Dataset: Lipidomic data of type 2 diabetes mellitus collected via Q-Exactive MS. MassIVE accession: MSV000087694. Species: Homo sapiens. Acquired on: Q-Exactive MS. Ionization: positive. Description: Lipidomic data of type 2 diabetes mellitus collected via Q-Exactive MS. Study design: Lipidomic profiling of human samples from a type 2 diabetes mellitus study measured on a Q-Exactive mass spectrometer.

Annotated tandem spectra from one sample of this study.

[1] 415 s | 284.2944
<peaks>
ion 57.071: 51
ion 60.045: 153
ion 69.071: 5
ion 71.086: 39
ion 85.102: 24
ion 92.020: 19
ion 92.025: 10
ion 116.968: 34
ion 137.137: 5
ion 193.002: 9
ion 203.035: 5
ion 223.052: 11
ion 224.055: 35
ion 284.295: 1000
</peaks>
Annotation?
Likely formula C18H37NO ([M+H]+, ion C18H38NO+).
Annotated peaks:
  284.295 precursor
  85.102 C6H13+
  71.086 C5H11+
  60.045 C2H6NO+
  57.071 C4H9+
Possible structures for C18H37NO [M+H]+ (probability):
  N-hexadecylacetamide, CCCCCCCCCCCCCCCCNC(C)=O: 0.24
  other: 0.76

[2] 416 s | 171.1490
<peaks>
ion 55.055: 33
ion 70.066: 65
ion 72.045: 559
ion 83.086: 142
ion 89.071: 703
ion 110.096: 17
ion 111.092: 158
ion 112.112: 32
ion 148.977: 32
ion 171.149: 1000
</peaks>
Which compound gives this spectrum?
Likely formula C9H18N2O ([M+H]+, ion C9H19N2O+).
Annotated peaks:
  171.149 precursor
  112.112 C7H14N+ (C2H5NO lost)
  111.092 C6H11N2+ (C3H8O lost)
  89.071 C3H9N2O+ (C6H10 lost)
  83.086 C6H11+ (C3H8N2O lost)
  72.045 C3H6NO+ (C6H13N lost)
  70.066 C4H8N+
  55.055 C4H7+
Possible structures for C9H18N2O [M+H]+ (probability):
  3-Cyclohexyl-1,1-dimethylurea, CN(C)C(=O)NC1CCCCC1: 0.28
  other: 0.72

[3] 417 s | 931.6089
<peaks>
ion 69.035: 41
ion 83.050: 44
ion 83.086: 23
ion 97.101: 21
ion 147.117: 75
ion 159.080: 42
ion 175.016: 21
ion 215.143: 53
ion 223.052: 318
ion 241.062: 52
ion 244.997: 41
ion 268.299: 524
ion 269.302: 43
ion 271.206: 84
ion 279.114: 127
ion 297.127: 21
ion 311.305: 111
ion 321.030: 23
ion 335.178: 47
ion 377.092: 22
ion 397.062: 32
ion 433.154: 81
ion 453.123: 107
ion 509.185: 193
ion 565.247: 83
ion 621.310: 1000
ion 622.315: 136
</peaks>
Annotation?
No confident match or formula.

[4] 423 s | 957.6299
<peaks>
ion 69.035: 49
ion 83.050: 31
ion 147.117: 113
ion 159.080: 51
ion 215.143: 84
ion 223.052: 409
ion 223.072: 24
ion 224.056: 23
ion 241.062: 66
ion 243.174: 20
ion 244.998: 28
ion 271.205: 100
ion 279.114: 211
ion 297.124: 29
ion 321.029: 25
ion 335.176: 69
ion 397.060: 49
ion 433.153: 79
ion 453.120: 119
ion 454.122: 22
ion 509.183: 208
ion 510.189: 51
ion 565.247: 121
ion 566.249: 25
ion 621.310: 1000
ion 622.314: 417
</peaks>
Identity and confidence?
Unassigned.

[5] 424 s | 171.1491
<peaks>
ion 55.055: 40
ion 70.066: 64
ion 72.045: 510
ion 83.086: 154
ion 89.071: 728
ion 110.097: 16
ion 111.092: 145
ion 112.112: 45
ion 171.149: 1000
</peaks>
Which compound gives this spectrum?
Likely formula C9H18N2O ([M+H]+, ion C9H19N2O+).
Annotated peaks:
  171.149 precursor
  112.112 C7H14N+ (C2H5NO lost)
  111.092 C6H11N2+ (C3H8O lost)
  89.071 C3H9N2O+ (C6H10 lost)
  83.086 C6H11+ (C3H8N2O lost)
  72.045 C3H6NO+ (C6H13N lost)
  70.066 C4H8N+
  55.055 C4H7+
Possible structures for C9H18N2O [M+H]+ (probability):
  3-Cyclohexyl-1,1-dimethylurea, CN(C)C(=O)NC1CCCCC1: 0.28
  other: 0.72
